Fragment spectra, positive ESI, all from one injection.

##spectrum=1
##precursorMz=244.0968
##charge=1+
55.0179|6% <C3H3O+>
56.0495|1%
82.0287|100% <C4H4NO+>
121.0648|13% <C8H9O+>
133.0648|4% <C9H9O+>
158.0724|2%
161.0597|7% <C10H9O2+ (C4H5NO lost)>
162.0675|3%
163.0754|12% <C10H11O2+ (C4H3NO lost)>
171.0805|5% <C12H11O+ (C2H3NO2 lost)>
173.0963|2%
174.0914|2%
183.0680|3%
198.0913|5% <C13H12NO+ (CH2O2 lost)>
199.0754|4% <C13H11O2+ (CH3NO lost)>
211.0630|2%
216.1021|2%
226.0864|8% <C14H12NO2+ (H2O lost)>
Likely formula C14H13NO3 ([M+H]+, ion C14H14NO3+). Elutes at 7.0 min.

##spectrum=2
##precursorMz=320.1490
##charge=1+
70.0649|100% <C4H8N+>
88.0755|7% <C4H10NO+>
107.0490|33% <C7H7O+>
121.0647|4%
130.0862|40% <C6H12NO2+>
149.0598|5% <C9H9O2+>
191.0705|1%
Likely formula C17H21NO5 ([M+H]+, ion C17H22NO5+). Class: Phenol esters. Elutes at 7.0 min.
Candidates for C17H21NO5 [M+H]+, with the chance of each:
- 17% CC(=O)Oc1ccc(CCC(=O)N2CCC(OC(C)=O)C2)cc1 (in silico)
- 83% other

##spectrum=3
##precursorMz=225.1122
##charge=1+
79.0540|12% <C6H7+>
103.0540|10% <C8H7+>
105.0696|47% <C8H9+>
121.0646|12% <C8H9O+>
125.0595|19% <C7H9O2+>
133.0646|20% <C9H9O+ (C3H8O3 lost)>
135.0802|19% <C9H11O+ (C3H6O3 lost)>
138.0674|15% <C8H10O2+•>
139.0751|15% <C8H11O2+ (C4H6O2 lost)>
150.0673|53% <C9H10O2+•>
151.0752|20% <C9H11O2+ (C3H6O2 lost)>
153.0544|61% <C8H9O3+ (C4H8O lost)>
154.0623|9%
162.0674|45% <C10H10O2+•>
165.0909|100% <C10H13O2+ (C2H4O2 lost)>
167.0702|87% <C9H11O3+ (C3H6O lost)>
168.0780|46% <C9H12O3+•>
193.0858|9% <C11H13O3+ (CH4O lost)>
The ion is C12H17O4+. Class: Benzene and substituted derivatives. Elutes at 7.0 min.
Candidates, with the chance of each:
- 9% 1-(2,4,5-trimethoxyphenyl)propane-1,2-diol, COc1cc(OC)c(C(O)C(C)O)cc1OC as [M+H-H2O]+
- 6% Acoramone, COc1cc(OC)c(OC)cc1CC(C)=O as [M+H]+
- 85% other

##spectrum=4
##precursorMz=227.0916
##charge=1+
67.0540|5% <C5H7+>
77.0383|6% <C6H5+>
79.0539|100% <C6H7+>
81.0695|27% <C6H9+>
83.0488|16% <C5H7O+>
91.0539|8% <C7H7+>
95.0488|31% <C6H7O+>
96.0566|8%
97.0645|4% <C6H9O+>
107.0488|50% <C7H7O+>
111.0801|80% <C7H11O+>
121.0644|7% <C8H9O+>
135.0438|12% <C8H7O2+ (C3H8O3 lost)>
139.0388|21% <C7H7O3+ (C4H8O2 lost)>
139.0751|93% <C8H11O2+ (C3H4O3 lost)>
149.0596|14% <C9H9O2+ (C2H6O3 lost)>
167.0702|15%
209.0810|6%
Level 3: related to the [M+H]+ ion of 3-(4-methoxy-6-oxopyran-2-yl)butanoic acid, COc1cc(C(C)CC(=O)O)oc(=O)c1, with +CH2 (+14.0157 Da). Likely C11H14O5, observed as [M+H]+. Treat the relationship as a lead only. Elutes at 7.1 min.

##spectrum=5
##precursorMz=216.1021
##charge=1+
55.9342|1%
56.0493|11% <C3H6N+>
84.0442|100% <C4H6NO+>
91.0541|3%
103.0539|3%
105.0697|22% <C8H9+>
116.9588|1%
131.0485|1%
133.9302|2%
Likely formula C13H13NO2 ([M+H]+, ion C13H14NO2+). Elutes at 7.2 min.

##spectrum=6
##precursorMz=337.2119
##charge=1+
70.0649|14% <C4H8N+>
84.0442|100% <C4H6NO+>
85.0282|5% <C4H5O2+>
112.0754|1%
121.0646|26% <C8H9O+>
130.0861|21% <C6H12NO2+>
161.0596|1%
Ion formula probably C18H29N2O4+. Elutes at 7.3 min.

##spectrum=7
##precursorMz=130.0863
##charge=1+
56.0497|4%
57.0701|22% <C4H9+ (C2H3NO2 lost)>
60.9866|4%
68.0498|5% <C4H6N+ (C2H6O2 lost)>
70.0654|100% <C4H8N+ (C2H4O2 lost)>
72.8952|2%
74.0965|3%
78.9973|21%
84.0447|8% <C4H6NO+ (C2H6O lost)>
84.0811|22% <C5H10N+ (CH2O2 lost)>
88.0759|4% <C4H10NO+ (C2H2O lost)>
97.0081|14%
The ion is C6H12NO2+. May be an in-source fragment. Elutes at 7.3 min.

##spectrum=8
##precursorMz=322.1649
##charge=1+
70.0649|27% <C4H8N+>
79.9822|5%
86.0596|13% <C4H8NO+>
105.0696|7% <C8H9+>
114.0548|38% <C5H8NO2+>
121.0647|100% <C8H9O+>
142.0864|39% <C7H12NO2+>
150.0642|8%
The ion is C17H24NO5+. Elutes at 7.3 min.

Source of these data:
Source: Piper
MS platform: Orbitrap ID-X
Preparation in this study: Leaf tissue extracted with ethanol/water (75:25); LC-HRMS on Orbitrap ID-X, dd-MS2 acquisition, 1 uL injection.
Sample: extract: ethanol/water 75:25; method: LC-HRMS Orbitrap ID-X, dd-MS2, 1 uL injection; material: leaf
Study: Piper Plants LC-HRMS Screening
Repository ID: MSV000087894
